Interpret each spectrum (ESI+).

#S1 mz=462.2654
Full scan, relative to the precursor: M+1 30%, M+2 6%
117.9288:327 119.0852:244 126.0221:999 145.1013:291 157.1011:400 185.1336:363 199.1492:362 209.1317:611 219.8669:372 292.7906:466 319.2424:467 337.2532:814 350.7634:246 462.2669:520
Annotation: Best ion formula, uncertain: C26H40NO4S+. Confidence 0.64. RT 684 s. Energy setting: 15.
Assigned peaks: m/z 119.0852 C9H11+; m/z 126.0221 C2H8NO3S+; m/z 145.1013 C11H13+; m/z 157.1011 C12H13+; m/z 185.1336 C14H17+; m/z 199.1492 C15H19+; m/z 209.1317 C16H17+; m/z 319.2424 C24H31+; m/z 337.2532 C24H33O+; m/z 462.2669 C26H40NO4S+ (precursor)

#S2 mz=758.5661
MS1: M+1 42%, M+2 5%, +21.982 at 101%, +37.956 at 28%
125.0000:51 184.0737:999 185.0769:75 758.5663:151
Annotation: [M+H]+ of PC 34:2, C42H80NO8P. Confidence 0.97. RT 699 s. Energy setting: 15.
Assigned peaks: m/z 125.0000 C2H6O4P+; m/z 184.0737 C5H15NO4P+; m/z 758.5663 C42H81NO8P+ (precursor)

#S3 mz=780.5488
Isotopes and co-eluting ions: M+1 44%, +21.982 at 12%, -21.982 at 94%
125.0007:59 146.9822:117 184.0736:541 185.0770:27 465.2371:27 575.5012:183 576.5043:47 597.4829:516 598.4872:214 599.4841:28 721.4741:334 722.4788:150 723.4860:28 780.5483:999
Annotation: Ion formula C42H80NNaO8P+; adduct and structure open. Confidence 0.98. RT 713 s. Energy setting: 15.
Assigned peaks: m/z 146.9822 C2H5NaO4P+; m/z 465.2371 C23H39NaO6P+; m/z 780.5483 C42H80NNaO8P+ (precursor)

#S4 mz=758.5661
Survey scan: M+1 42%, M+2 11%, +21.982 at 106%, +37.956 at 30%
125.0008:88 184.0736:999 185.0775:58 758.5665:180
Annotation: [M+H]+ of PC 34:2, C42H80NO8P. Confidence 0.97. RT 714 s. Energy setting: 15.
Assigned peaks: m/z 125.0008 C2H6O4P+; m/z 184.0736 C5H15NO4P+; m/z 758.5665 C42H81NO8P+ (precursor)

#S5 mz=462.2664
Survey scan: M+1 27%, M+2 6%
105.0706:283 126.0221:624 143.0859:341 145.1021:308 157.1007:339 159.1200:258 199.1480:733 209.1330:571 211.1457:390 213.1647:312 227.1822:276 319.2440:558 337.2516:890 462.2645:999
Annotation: Level 3: related to the [M+H-2H2O]+ ion of Taurodeoxycholic acid, CC(CCC(=O)NCCS(=O)(=O)O)C1CCC2C3CCC4CC(O)CCC4(C)C3CC(O)C12C, with -H2 (-2.0157 Da). That gives C26H40NO4S+. The scaffold is a hypothesis. RT 724 s. Energy setting: 15.
Assigned peaks: m/z 105.0706 C8H9+; m/z 126.0221 C2H8NO3S+; m/z 143.0859 C11H11+; m/z 145.1021 C11H13+; m/z 157.1007 C12H13+; m/z 159.1200 C9H19S+; m/z 199.1480 C15H19+; m/z 209.1330 C16H17+; m/z 213.1647 C16H21+; m/z 227.1822 C14H27S+; m/z 337.2516 C24H33O+; m/z 462.2645 C26H40NO4S+ (precursor)

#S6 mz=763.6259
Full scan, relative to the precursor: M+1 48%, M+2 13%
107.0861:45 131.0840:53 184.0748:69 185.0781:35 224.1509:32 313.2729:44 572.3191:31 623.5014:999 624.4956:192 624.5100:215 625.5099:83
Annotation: No annotation. RT 729 s. Energy setting: 15.

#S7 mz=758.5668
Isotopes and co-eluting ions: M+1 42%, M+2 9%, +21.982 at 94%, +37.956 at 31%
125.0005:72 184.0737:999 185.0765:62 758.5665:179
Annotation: [M+H]+ of PC 34:2, C42H80NO8P. Confidence 0.97. RT 730 s. Energy setting: 15.
Assigned peaks: m/z 125.0005 C2H6O4P+; m/z 184.0737 C5H15NO4P+; m/z 758.5665 C42H81NO8P+ (precursor)

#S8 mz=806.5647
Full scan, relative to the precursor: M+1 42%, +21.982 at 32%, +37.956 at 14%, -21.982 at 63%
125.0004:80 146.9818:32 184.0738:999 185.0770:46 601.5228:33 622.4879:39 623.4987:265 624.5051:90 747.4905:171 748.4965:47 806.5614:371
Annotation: Likely formula C46H80NO8P ([M+H]+, ion C46H81NO8P+). Confidence 0.93. RT 733 s. Energy setting: 15.
Assigned peaks: m/z 125.0004 C2H6O4P+; m/z 184.0738 C5H15NO4P+; m/z 806.5614 C46H81NO8P+ (precursor)

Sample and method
Acquired on: Waters SYNAPT G2-S
